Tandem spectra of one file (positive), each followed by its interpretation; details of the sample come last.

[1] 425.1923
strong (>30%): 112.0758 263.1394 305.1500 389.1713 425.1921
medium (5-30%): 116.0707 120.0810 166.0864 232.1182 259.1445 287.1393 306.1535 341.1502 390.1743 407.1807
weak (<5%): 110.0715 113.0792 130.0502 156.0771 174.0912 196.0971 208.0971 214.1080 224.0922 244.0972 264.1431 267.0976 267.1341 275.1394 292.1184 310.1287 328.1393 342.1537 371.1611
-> Ion C20H29N2O8+, likely [M+H]+ of C20H28N2O8; structure open. Class: Carboxylic acids and derivatives. Confidence 0.99. Elutes at 1.9 min.
Assigned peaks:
112.0758: C6H10NO+
116.0707: C5H10NO2+
120.0810: C8H10N+
166.0864: C9H12NO2+
214.1080: C10H16NO4+
232.1182: C10H18NO5+
259.1445: C15H19N2O2+
263.1394: C14H19N2O3+
287.1393: C16H19N2O3+
305.1500: C16H21N2O4+
328.1393: C15H22NO7+ loss of C5H7NO
341.1502: C19H21N2O4+ loss of CH8O4
389.1713: C20H25N2O6+ loss of 2 H2O
407.1807: C20H27N2O7+ loss of H2O
425.1921: precursor

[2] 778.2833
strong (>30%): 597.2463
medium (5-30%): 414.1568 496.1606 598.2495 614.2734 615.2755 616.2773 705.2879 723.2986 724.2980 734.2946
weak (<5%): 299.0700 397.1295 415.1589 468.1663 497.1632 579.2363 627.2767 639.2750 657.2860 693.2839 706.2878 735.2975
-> No confident match or formula. Elutes at 1.7 min.

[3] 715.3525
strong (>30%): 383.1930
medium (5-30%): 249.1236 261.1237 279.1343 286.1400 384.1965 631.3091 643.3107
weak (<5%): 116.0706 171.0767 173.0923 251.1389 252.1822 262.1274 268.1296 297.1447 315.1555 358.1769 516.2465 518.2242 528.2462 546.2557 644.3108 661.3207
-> Unassigned. Elutes at 1.9 min.

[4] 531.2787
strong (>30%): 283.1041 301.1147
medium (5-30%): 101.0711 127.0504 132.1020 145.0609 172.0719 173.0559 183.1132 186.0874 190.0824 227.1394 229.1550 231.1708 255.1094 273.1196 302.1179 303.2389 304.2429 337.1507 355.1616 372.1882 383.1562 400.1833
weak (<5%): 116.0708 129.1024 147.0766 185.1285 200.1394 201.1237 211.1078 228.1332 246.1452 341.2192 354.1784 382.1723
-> Ion C22H39N6O9+, likely [M+H]+ of C22H38N6O9; structure open. Confidence 0.93. Elutes at 2.0 min.
Assigned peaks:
101.0711: C4H9N2O+
116.0708: C5H10NO2+
127.0504: C5H7N2O2+
132.1020: C6H14NO2+
145.0609: C5H9N2O3+
172.0719: C6H10N3O3+
173.0559: C6H9N2O4+
183.1132: C9H15N2O2+
186.0874: C7H12N3O3+
190.0824: C6H12N3O4+
201.1237: C9H17N2O3+
227.1394: C11H19N2O3+
229.1550: C11H21N2O3+
231.1708: C11H23N2O3+
255.1094: C10H15N4O4+
273.1196: C10H17N4O5+
283.1041: C11H15N4O5+
301.1147: C11H17N4O6+
303.2389: C14H31N4O3+
341.2192: C16H29N4O4+
355.1616: C15H23N4O6+
372.1882: C15H26N5O6+
383.1562: C16H23N4O7+
400.1833: C16H26N5O7+

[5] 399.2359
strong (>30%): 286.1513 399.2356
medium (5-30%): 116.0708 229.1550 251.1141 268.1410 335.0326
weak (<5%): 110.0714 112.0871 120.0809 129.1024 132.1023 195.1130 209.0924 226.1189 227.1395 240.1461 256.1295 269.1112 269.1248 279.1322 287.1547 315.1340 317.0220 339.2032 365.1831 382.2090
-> Ion C17H31N6O5+, likely [M+H]+ of C17H30N6O5; structure open. Confidence 0.94. Elutes at 1.8 min.
Assigned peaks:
110.0714: C5H8N3+
116.0708: C5H10NO2+
132.1023: C6H14NO2+
209.0924: C10H13N2O3+
229.1550: C11H21N2O3+
251.1141: C11H15N4O3+
268.1410: C11H18N5O3+
286.1513: C11H20N5O4+
399.2356: precursor

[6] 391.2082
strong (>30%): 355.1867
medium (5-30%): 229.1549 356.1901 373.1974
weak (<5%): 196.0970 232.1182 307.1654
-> Ion C17H31N2O8+, likely [M+H]+ of C17H30N2O8; structure open. Class: Carboxylic acids and derivatives. Confidence 0.98. Elutes at 1.8 min.
Assigned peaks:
229.1549: C11H21N2O3+
355.1867: C17H27N2O6+ loss of 2 H2O
373.1974: C17H29N2O7+ loss of H2O
Possible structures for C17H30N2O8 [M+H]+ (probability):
CC(C)CC(NC(=O)C1CCCN1CC(=O)C(O)C(O)C(O)CO)C(=O)O (in silico) 0.11
CCC(C)C(NC(=O)C1CCCN1CC(=O)C(O)C(O)C(O)CO)C(=O)O (in silico) 0.03
something else 0.86

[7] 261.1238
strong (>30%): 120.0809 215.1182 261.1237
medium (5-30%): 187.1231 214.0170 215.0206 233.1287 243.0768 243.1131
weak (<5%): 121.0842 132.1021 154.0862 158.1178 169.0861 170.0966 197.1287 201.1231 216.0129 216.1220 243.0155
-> Ion C14H17N2O3+, likely [M+H]+ of C14H16N2O3; structure open. Class: Carboxylic acids and derivatives. Confidence 0.95. Elutes at 2.0 min.
Assigned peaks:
120.0809: C8H10N+
170.0966: C12H12N+ loss of C2H5NO3
187.1231: C12H15N2+ loss of C2H2O3
215.1182: C13H15N2O+ loss of CH2O2
233.1287: C13H17N2O2+ loss of CO
243.1131: C14H15N2O2+ loss of H2O
261.1237: precursor
Possible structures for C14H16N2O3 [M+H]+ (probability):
cyclo(Phe-4-Hyp), O=C1C(Cc2ccccc2)N=C(O)C2CC(O)CN12 0.28
cyclo(-L-Phe-D-6-Hyp), O=C1C(Cc2ccccc2)N=C(O)C2(O)CCCN12 0.18
3S-hydroxylcyclo(S-Pro-S-Phe), O=C1NC(Cc2ccccc2)C(=O)N2C(O)CCC12 0.04
something else 0.50

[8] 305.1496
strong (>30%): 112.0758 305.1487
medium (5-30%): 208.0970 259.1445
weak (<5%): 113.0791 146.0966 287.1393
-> Ion C16H21N2O4+, likely [M+H]+ of C16H20N2O4; structure open. Class: Carboxylic acids and derivatives. Confidence 0.97. Elutes at 2.0 min.
Assigned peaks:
112.0758: C6H10NO+
208.0970: C11H14NO3+ loss of C5H7NO
259.1445: C15H19N2O2+ loss of CH2O2
287.1393: C16H19N2O3+ loss of H2O
305.1487: precursor
Possible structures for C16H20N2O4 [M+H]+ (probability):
CC(=O)N1CCCC1C(=O)NC(Cc1ccccc1)C(=O)O 0.23
CC(=O)NC(Cc1ccccc1)C(=O)N1CCCC1C(=O)O 0.04
something else 0.73

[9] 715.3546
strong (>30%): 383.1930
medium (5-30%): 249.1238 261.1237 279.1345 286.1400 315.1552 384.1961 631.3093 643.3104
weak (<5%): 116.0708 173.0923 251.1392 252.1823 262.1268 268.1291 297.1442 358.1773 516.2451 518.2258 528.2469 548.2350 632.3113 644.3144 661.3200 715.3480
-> Not annotated. Elutes at 1.9 min.

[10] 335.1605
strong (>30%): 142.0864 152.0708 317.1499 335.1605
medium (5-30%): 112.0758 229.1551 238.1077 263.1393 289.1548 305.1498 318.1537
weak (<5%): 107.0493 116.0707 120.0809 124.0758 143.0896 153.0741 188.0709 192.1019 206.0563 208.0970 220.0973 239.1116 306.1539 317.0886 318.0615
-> Ion C17H23N2O5+, likely [M+H]+ of C17H22N2O5; structure open. Class: Carboxylic acids and derivatives. Confidence 0.99. Elutes at 2.1 min.
Assigned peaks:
112.0758: C6H10NO+
124.0758: C7H10NO+
142.0864: C7H12NO2+
152.0708: C8H10NO2+
188.0709: C11H10NO2+
192.1019: C11H14NO2+
238.1077: C12H16NO4+ loss of C5H7NO
263.1393: C14H19N2O3+ loss of C3H4O2
289.1548: C16H21N2O3+ loss of CH2O2
305.1498: C16H21N2O4+ loss of CH2O
317.1499: C17H21N2O4+ loss of H2O
335.1605: precursor

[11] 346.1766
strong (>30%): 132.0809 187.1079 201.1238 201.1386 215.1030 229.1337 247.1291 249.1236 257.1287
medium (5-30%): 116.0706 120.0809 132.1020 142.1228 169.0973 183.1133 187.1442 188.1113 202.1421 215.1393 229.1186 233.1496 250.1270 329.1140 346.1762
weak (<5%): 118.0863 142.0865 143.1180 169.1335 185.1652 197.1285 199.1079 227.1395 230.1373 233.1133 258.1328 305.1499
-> Best ion formula, uncertain: C18H24N3O4+. This ion alone may not settle the call. Confidence 0.75. Elutes at 2.1 min.
Assigned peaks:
116.0706: C5H10NO2+
120.0809: C8H10N+
132.0809: C9H10N+
132.1020: C6H14NO2+
142.1228: C8H16NO+
143.1180: C7H15N2O+
169.0973: C8H13N2O2+
183.1133: C9H15N2O2+
187.1079: C8H15N2O3+
187.1442: C9H19N2O2+
199.1079: C9H15N2O3+
201.1238: C9H17N2O3+
201.1386: C13H17N2+
215.1030: C9H15N2O4+
215.1393: C10H19N2O3+
229.1186: C10H17N2O4+
229.1337: C14H17N2O+
249.1236: C13H17N2O3+ loss of C5H7NO
257.1287: C15H17N2O2+ loss of C3H7NO2
305.1499: C16H21N2O4+ loss of C2H3N
346.1762: precursor

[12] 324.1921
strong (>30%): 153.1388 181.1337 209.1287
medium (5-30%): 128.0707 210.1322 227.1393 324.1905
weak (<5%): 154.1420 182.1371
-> Ion C16H26N3O4+, likely [M+H]+ of C16H25N3O4; structure open. Class: Carboxylic acids and derivatives. Confidence 0.98. Elutes at 1.9 min.
Assigned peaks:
128.0707: C6H10NO2+
153.1388: C9H17N2+
181.1337: C10H17N2O+
209.1287: C11H17N2O2+
227.1393: C11H19N2O3+ loss of C5H7NO
324.1905: precursor

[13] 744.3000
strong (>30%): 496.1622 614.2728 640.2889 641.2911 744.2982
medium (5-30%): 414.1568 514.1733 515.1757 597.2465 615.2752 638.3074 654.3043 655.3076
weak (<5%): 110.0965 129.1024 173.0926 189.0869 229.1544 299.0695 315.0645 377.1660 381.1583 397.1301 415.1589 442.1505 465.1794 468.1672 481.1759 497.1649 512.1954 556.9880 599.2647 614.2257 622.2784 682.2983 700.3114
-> No annotation. Elutes at 1.8 min.

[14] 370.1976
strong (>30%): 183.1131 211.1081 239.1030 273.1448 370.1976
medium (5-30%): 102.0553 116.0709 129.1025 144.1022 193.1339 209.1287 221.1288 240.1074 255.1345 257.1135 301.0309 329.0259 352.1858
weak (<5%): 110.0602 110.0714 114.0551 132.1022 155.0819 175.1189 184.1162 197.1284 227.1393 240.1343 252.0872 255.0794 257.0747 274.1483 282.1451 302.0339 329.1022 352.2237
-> Ion C17H28N3O6+, likely [M+H]+ of C17H27N3O6; structure open. Confidence 0.94. Elutes at 1.8 min.
Assigned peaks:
102.0553: C4H8NO2+
110.0602: C6H8NO+
110.0714: C5H8N3+
114.0551: C5H8NO2+
116.0709: C5H10NO2+
129.1025: C6H13N2O+
144.1022: C7H14NO2+
183.1131: C9H15N2O2+
193.1339: C11H17N2O+
209.1287: C11H17N2O2+
211.1081: C10H15N2O3+
221.1288: C12H17N2O2+
227.1393: C11H19N2O3+
239.1030: C11H15N2O4+
240.1343: C11H18N3O3+
255.1345: C12H19N2O4+
257.1135: C11H17N2O5+
273.1448: C12H21N2O5+ loss of C5H7NO
282.1451: C13H20N3O4+ loss of C4H8O2
352.1858: C17H26N3O5+ loss of H2O
370.1976: precursor

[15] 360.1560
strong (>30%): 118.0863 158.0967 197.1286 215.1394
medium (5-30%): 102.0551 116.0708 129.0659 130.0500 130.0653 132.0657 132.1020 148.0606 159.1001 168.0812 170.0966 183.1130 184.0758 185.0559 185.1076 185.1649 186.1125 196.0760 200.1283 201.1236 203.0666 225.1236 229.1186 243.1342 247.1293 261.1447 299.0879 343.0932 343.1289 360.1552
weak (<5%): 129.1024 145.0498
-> Ion C18H22N3O5+, likely [M+H]+ of C18H21N3O5; structure open. Confidence 0.98. Elutes at 2.0 min.
Assigned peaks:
102.0551: C4H8NO2+
116.0708: C5H10NO2+
118.0863: C5H12NO2+
129.0659: C5H9N2O2+
129.1024: C6H13N2O+
130.0500: C5H8NO3+
130.0653: C9H8N+
132.0657: C5H10NO3+
132.1020: C6H14NO2+
145.0498: C6H9O4+
148.0606: C5H10NO4+
158.0967: C11H12N+
168.0812: C12H10N+
170.0966: C12H12N+
183.1130: C9H15N2O2+
184.0758: C12H10NO+
185.0559: C7H9N2O4+
185.1076: C12H13N2+
186.1125: C9H16NO3+
196.0760: C13H10NO+
197.1286: C10H17N2O2+
200.1283: C10H18NO3+
201.1236: C9H17N2O3+
203.0666: C7H11N2O5+
225.1236: C11H17N2O3+
229.1186: C10H17N2O4+
343.1289: C18H19N2O5+ loss of NH3
360.1552: precursor
Possible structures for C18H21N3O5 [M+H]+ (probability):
CC1NC(C(=O)NC(CCC(=O)O)C(=O)O)Cc2c1[nH]c1ccccc21 (in silico) 0.17
something else 0.83

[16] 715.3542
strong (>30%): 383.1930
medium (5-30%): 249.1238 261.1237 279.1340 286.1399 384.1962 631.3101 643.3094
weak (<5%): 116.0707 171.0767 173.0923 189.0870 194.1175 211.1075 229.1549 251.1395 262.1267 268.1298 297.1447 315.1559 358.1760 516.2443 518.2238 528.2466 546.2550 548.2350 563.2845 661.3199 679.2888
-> Not annotated. Elutes at 1.8 min.

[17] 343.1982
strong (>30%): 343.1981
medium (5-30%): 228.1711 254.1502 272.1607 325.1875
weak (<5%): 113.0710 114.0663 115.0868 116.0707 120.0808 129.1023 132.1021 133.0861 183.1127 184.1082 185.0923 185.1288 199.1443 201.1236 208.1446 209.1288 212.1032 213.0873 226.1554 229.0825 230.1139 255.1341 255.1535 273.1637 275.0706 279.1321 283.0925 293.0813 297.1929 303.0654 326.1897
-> Best ion formula, uncertain: C15H27N4O5+. Confidence 0.81. Elutes at 2.1 min.
Assigned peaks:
113.0710: C5H9N2O+
114.0663: C4H8N3O+
115.0868: C5H11N2O+
116.0707: C5H10NO2+
120.0808: C8H10N+
129.1023: C6H13N2O+
132.1021: C6H14NO2+
133.0861: C6H13O3+
183.1127: C9H15N2O2+
184.1082: C8H14N3O2+
185.0923: C8H13N2O3+
185.1288: C9H17N2O2+
199.1443: C10H19N2O2+
201.1236: C9H17N2O3+
208.1446: C11H18N3O+
209.1288: C11H17N2O2+
212.1032: C9H14N3O3+
213.0873: C9H13N2O4+
226.1554: C11H20N3O2+
228.1711: C11H22N3O2+
229.0825: C9H13N2O5+
230.1139: C9H16N3O4+
254.1502: C12H20N3O3+ loss of C3H7NO2
255.1341: C12H19N2O4+ loss of C3H8N2O
272.1607: C12H22N3O4+ loss of C3H5NO
297.1929: C14H25N4O3+ loss of CH2O2
325.1875: C15H25N4O4+ loss of H2O
343.1981: precursor

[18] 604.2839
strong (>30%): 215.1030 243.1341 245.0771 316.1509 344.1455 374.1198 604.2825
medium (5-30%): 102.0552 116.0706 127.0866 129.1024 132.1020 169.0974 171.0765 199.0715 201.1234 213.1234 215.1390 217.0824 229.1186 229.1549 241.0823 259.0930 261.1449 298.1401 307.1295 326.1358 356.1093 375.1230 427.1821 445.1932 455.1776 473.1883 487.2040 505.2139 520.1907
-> Ion C25H42N5O12+, likely [M+H]+ of C25H41N5O12; structure open. Class: Carboxylic acids and derivatives. Confidence 0.97. Elutes at 1.9 min.
Assigned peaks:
102.0552: C4H8NO2+
116.0706: C5H10NO2+
127.0866: C6H11N2O+
129.1024: C6H13N2O+
132.1020: C6H14NO2+
169.0974: C8H13N2O2+
171.0765: C7H11N2O3+
199.0715: C8H11N2O4+
201.1234: C9H17N2O3+
213.1234: C10H17N2O3+
215.1030: C9H15N2O4+
215.1390: C10H19N2O3+
217.0824: C8H13N2O5+
229.1186: C10H17N2O4+
229.1549: C11H21N2O3+
241.0823: C10H13N2O5+
243.1341: C11H19N2O4+
245.0771: C9H13N2O6+
259.0930: C10H15N2O6+
261.1449: C11H21N2O5+
298.1401: C13H20N3O5+
307.1295: C15H19N2O5+
316.1509: C13H22N3O6+
326.1358: C14H20N3O6+
344.1455: C14H22N3O7+
356.1093: C14H18N3O8+
374.1198: C14H20N3O9+
445.1932: C18H29N4O9+
455.1776: C19H27N4O9+
473.1883: C19H29N4O10+
487.2040: C20H31N4O10+
505.2139: C20H33N4O11+ loss of C5H9NO
520.1907: C19H30N5O12+ loss of C6H12
604.2825: precursor

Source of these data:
Species: Streptomyces sp. BK340
Mass spectrometer: Q Exactive
Run details: extract: methanol-water (1:1); medium: R2A; method: C18 reverse phase, positive mode, Q Exactive; strain: Streptomyces sp. BK340; material: culture supernatant
Study: Populus trees 153 microbial isolates
